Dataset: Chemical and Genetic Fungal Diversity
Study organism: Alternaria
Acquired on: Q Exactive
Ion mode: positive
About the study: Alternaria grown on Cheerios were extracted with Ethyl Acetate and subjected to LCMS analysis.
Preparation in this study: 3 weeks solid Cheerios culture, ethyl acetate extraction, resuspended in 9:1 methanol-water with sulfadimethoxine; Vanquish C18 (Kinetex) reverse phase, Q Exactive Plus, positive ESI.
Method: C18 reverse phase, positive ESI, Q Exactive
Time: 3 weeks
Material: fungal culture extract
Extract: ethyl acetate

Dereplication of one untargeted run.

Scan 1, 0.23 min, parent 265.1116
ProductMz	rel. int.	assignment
81.0446	21
98.9752	72
116.9856	50
122.0710	1000	C6H8N3+
123.0744	29
134.9963	20
144.0475	248	C6H10NOS+
144.9805	50
158.9962	121
162.9911	70
177.0068	92
190.9884	25
200.9725	49
205.0019	27
218.9832	459
219.9844	90
241.9991	68
265.1090	30	precursor
Interpretation: Ion formula C12H17N4OS+; adduct and structure open.

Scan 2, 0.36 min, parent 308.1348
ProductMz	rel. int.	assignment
109.0645	20
136.0617	56	C5H6N5+
172.1328	214
174.0771	34	C8H8N5+
276.1086	786	C12H14N5O3+ loss of CH4O
277.1119	66
290.1228	16
308.1346	1000	precursor
Interpretation: Ion formula probably C13H18N5O4+.

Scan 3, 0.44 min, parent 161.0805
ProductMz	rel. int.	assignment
57.0336	30
67.0542	141	C5H7+ loss of C2H6O4
69.0334	116	C4H5O+ loss of C3H8O3
69.0698	155	C5H9+ loss of C2H4O4
71.0490	744	C4H7O+ loss of C3H6O3
72.0524	35
79.0541	606	C6H7+ loss of CH6O4
81.0333	65	C5H5O+ loss of C2H8O3
81.0697	51	C6H9+ loss of CH4O4
83.0489	355	C5H7O+ loss of C2H6O3
84.9595	57
85.0646	62	C5H9O+ loss of C2H4O3
95.0489	164	C6H7O+ loss of CH6O3
97.0646	557	C6H9O+ loss of CH2O2 + H2O
101.0595	92	C5H9O2+ loss of C2H4O2
105.0696	47
107.0489	140	C7H7O+ loss of 3 H2O
108.0146	42
113.0594	1000	C6H9O2+ loss of CH4O2
114.0628	67
117.0200	105
118.0277	40
125.0594	744	C7H9O2+ loss of 2 H2O
126.0252	43
126.0627	37
133.0645	150
138.0339	75
143.0699	609	C7H11O3+ loss of H2O
Interpretation: Likely formula C7H12O4 ([M+H]+, ion C7H13O4+).

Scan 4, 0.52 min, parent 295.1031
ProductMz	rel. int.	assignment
67.0542	37
71.0491	74	C4H7O+
113.0595	117	C6H9O2+
136.0616	40
137.0456	1000	C5H5N4O+
138.0497	26
141.0544	44	C7H9O3+
231.0648	25
258.0837	34
277.0947	22
277.2150	21
295.1028	329	precursor
Interpretation: Likely formula C12H14N4O5 ([M+H]+, ion C12H15N4O5+).

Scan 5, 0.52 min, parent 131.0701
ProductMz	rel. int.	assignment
55.0545	92	C4H7+ loss of C2H4O3
57.0337	38
57.0701	91	C4H9+ loss of C2H2O3
67.0542	291	C5H7+ loss of CH2O2 + H2O
69.0699	252	C5H9+ loss of CH2O3
71.0491	1000	C4H7O+ loss of C2H4O2
71.9292	36
72.0524	36
72.0806	66
83.0491	42	C5H7O+ loss of CH4O2
84.0443	76
84.0805	39
85.0283	55	C4H5O2+ loss of C2H6O
85.0646	271	C5H9O+ loss of CH2O2
86.0963	161
88.0755	88
95.0489	94	C6H7O+ loss of 2 H2O
97.0074	71
101.0596	85	C5H9O2+ loss of CH2O
103.0541	109
107.9501	54
108.0147	25
112.0755	41
113.0595	439	C6H9O2+ loss of H2O
117.0201	26
122.0189	45
125.9608	100
131.0699	112	precursor
Interpretation: Ion C6H11O3+; neutral C6H10O3, RDBE 2; structure open.

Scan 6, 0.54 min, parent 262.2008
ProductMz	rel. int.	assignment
59.0494	34
69.0699	20
81.0698	62	C6H9+
95.0854	40
98.0962	170	C6H12N+
109.1010	26
114.0913	51	C6H12NO+
116.1068	94	C6H14NO+
136.0616	169
137.0456	51
139.0388	28
156.1380	361	C9H18NO+
161.1322	21
174.1486	1000	C9H20NO2+ loss of C4H8O2
175.1522	55
183.0122	25
186.1485	21
206.0894	23
244.1906	67	C13H26NO3+ loss of H2O
245.0804	24
245.2257	38
262.2012	995	precursor
Interpretation: Ion formula C13H28NO4+; adduct and structure open.

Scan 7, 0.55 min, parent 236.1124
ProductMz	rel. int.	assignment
55.0180	155	C3H3O+
69.0335	28
95.0489	21
107.0489	27
111.0438	26
113.0594	41	C6H9O2+
120.0806	26
123.0438	44	C7H7O2+
136.0756	26
141.0544	1000	C7H9O3+ loss of C2H9NO3
142.0577	42
155.0700	39
159.0649	76	C7H11O4+ loss of C2H7NO2
175.0752	20
177.0542	32
183.0649	39
187.0273	29
191.0695	28
196.0965	37
201.0755	29
208.0139	53
213.0063	42
217.0850	53
218.0873	25
231.0172	57
Interpretation: Likely formula C9H14O6 ([M+NH4]+, ion C9H18NO6+).

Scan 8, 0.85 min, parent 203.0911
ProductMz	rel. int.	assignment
67.0542	65	C5H7+
69.0334	45	C4H5O+
69.0698	55	C5H9+
71.0490	375	C4H7O+
79.0541	700	C6H7+
80.0574	23
81.0334	20
81.0697	29
83.0490	365	C5H7O+
95.0490	117	C6H7O+
97.0646	266	C6H9O+
101.0595	25
107.0489	181	C7H7O+ loss of C2H8O4
113.0594	1000	C6H9O2+ loss of C3H6O3
114.0629	28
125.0595	955	C7H9O2+ loss of C2H6O3
126.0629	35
131.0700	58	C6H11O3+ loss of C3H4O2
139.0331	23
143.0700	967	C7H11O3+ loss of C2H4O2
144.0731	32
148.0384	22
161.0804	173	C7H13O4+ loss of C2H2O
Interpretation: Ion formula C9H15O5+; adduct and structure open.

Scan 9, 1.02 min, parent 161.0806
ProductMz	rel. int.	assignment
57.0337	38
67.0542	160	C5H7+ loss of C2H6O4
69.0335	109	C4H5O+ loss of C3H8O3
69.0698	153	C5H9+ loss of C2H4O4
71.0491	812	C4H7O+ loss of C3H6O3
72.0807	32
79.0541	660	C6H7+ loss of CH6O4
81.0333	60	C5H5O+ loss of C2H8O3
81.0697	54	C6H9+ loss of CH4O4
83.0490	297	C5H7O+ loss of C2H6O3
84.9595	82
85.0646	77	C5H9O+ loss of C2H4O3
95.0490	162	C6H7O+ loss of CH6O3
97.0646	538	C6H9O+ loss of CH2O2 + H2O
101.0595	101	C5H9O2+ loss of C2H4O2
105.0697	75
107.0489	145	C7H7O+ loss of 3 H2O
113.0595	1000	C6H9O2+ loss of CH4O2
114.0628	47
116.9857	42
125.0595	707	C7H9O2+ loss of 2 H2O
133.0646	71
134.9962	61
137.9866	60
138.0339	129
138.9854	36
143.0700	479	C7H11O3+ loss of H2O
144.0820	39
Interpretation: Ion formula C7H13O4+; adduct and structure open.

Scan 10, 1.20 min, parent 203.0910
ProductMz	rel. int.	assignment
67.0542	54	C5H7+
69.0335	40
69.0698	57	C5H9+
71.0491	319	C4H7O+
79.0541	613	C6H7+
80.0576	25
81.0697	31
83.0490	317	C5H7O+
95.0490	93	C6H7O+
97.0646	239	C6H9O+
101.0595	24
102.0911	33
107.0489	117	C7H7O+ loss of C2H8O4
113.0595	885	C6H9O2+ loss of C3H6O3
114.0627	30
125.0595	729	C7H9O2+ loss of C2H6O3
126.0629	29
131.0700	50	C6H11O3+ loss of C3H4O2
139.9817	37
143.0700	1000	C7H11O3+ loss of C2H4O2
144.0726	35
161.0805	156	C7H13O4+ loss of C2H2O
166.0943	24
Interpretation: Ion formula C9H15O5+; adduct and structure open.

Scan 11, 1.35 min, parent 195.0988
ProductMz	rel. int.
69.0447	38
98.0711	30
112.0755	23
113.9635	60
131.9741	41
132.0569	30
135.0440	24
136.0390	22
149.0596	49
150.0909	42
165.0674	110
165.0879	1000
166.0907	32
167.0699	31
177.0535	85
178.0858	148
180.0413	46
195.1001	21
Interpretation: No annotation.

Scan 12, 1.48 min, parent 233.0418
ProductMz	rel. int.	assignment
67.0544	86	C5H7+
68.0496	56
87.0438	109	C4H7O2+
95.0491	151	C6H7O+
97.0283	193	C5H5O2+
102.0548	435
113.0595	608	C6H9O2+
114.0631	65
118.0649	60
120.0443	131
120.0654	496
121.0286	95	C7H5O2+
139.0389	234	C7H7O3+ loss of C3H3NaO2
145.0647	81
148.0388	48
157.0494	1000	C7H9O4+ loss of C3HNaO
159.0803	56
163.0750	53
165.0550	57	C9H9O3+ loss of CHNaO2
177.0903	195
187.0753	84
191.0319	77	C8H8NaO4+ loss of C2H2O
191.0690	127
193.0475	296
205.0858	197
215.0677	95
217.0725	52
233.0423	816	precursor
Interpretation: Likely formula C10H10O5 ([M+Na]+, ion C10H10NaO5+). Another ion of the same compound would help confirm this.
